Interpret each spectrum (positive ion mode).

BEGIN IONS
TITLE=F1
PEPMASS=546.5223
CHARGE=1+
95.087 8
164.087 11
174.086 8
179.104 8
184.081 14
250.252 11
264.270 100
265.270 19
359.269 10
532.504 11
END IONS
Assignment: Head-group and chain ions give ceramide: Cer 18:1;O2/18:1, C36H69NO3, [M+H-H2O]+. Retention time: 12.6 min.
Peak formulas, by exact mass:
- m/z 532.504 C35H66NO2+ (CH2 lost)
- m/z 264.270 C18H34N+
- m/z 250.252 C17H32N+
- m/z 95.087 C7H11+

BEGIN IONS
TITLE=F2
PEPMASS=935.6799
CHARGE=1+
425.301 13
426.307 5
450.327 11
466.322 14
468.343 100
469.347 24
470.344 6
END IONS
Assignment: Composition C46H101N2O12P2+; not identified further. (p = 0.98). Retention time: 7.5 min.

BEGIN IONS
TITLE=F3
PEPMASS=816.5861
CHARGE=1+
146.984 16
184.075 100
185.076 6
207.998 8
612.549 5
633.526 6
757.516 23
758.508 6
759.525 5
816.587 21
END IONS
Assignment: Composition C46H84NNaO7P+; not identified further. This ion alone may not settle the call. (p = 0.96). Retention time: 13.0 min.
Peak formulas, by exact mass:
- m/z 816.587 C46H84NNaO7P+ (precursor)
- m/z 759.525 C43H77NaO7P+ (C3H7N lost)
- m/z 758.508 C42H74NNaO7P+ (C4H10 lost)
- m/z 757.516 C43H75NaO7P+ (C3H9N lost)
- m/z 207.998 C3H8NNaO6P+
- m/z 146.984 C4H4O4P+

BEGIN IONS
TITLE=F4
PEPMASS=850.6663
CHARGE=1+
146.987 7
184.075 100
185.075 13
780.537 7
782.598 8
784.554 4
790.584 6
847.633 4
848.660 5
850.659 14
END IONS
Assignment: [M+H]+ of PC O-42:5, C50H92NO7P. (p = 1.00). Retention time: 11.6 min.

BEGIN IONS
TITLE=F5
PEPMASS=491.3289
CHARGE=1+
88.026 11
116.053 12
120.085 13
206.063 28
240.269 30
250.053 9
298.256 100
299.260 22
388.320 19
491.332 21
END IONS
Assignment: Ion C28H47N2O3S+, likely [M+H]+ of C28H46N2O3S; structure open. (p = 0.94). Retention time: 9.5 min.
Chance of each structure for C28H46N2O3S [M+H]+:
- CCCCCCCCCCCCCCCC1NC(C(=O)NC(Cc2ccccc2)C(=O)O)CS1 (in silico) 19%
- something else 81%
Peak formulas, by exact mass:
- m/z 491.332 C28H47N2O3S+ (precursor)
- m/z 388.320 C25H42NO2+
- m/z 298.256 C18H36NS+
- m/z 250.053 C12H12NO3S+
- m/z 240.269 C16H34N+
- m/z 206.063 C11H12NOS+
- m/z 120.085 C5H14NS+
- m/z 116.053 C5H10NS+

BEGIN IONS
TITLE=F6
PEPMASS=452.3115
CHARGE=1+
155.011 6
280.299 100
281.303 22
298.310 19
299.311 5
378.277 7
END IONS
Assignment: [M+H]+ of LPE O-17:1, C22H46NO6P. (p = 0.90). Retention time: 7.1 min.
Peak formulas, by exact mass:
- m/z 378.277 C19H41NO4P+ (C3H6O2 lost)
- m/z 298.310 C19H40NO+
- m/z 280.299 C19H38N+
- m/z 155.011 C3H8O5P+

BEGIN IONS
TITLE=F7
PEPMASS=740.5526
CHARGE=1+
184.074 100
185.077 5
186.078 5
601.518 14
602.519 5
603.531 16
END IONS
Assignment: Ion C42H79NO7P+, likely [M+H]+ of C42H78NO7P; structure open. Class: Glycerophospholipids. (p = 0.96). Retention time: 10.2 min.
Peak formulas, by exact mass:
- m/z 603.531 C39H71O4+
- m/z 601.518 C39H69O4+

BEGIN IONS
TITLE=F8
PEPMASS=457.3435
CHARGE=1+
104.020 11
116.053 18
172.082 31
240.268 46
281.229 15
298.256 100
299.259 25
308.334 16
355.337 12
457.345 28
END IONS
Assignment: Ion C25H49N2O3S+, likely [M+H]+ of C25H48N2O3S; structure open. Class: Carboxylic acids and derivatives. (p = 0.91). Retention time: 9.3 min.
Peak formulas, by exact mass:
- m/z 457.345 C25H49N2O3S+ (precursor)
- m/z 355.337 C23H47S+
- m/z 298.256 C18H36NS+
- m/z 281.229 C18H33S+
- m/z 240.268 C16H34N+
- m/z 116.053 C5H10NS+

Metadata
Organism or sample type: Homo sapiens
Acquired on: maXis
Preparation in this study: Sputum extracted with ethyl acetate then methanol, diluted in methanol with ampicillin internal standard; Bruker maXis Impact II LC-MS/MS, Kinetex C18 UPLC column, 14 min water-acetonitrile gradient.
Clinical group: cystic fibrosis
Extract: ethyl acetate and methanol
Material: sputum
Method: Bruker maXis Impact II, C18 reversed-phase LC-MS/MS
Project: Longitudinal CF Sputum Samples
Tags: Cystic Fibrosis
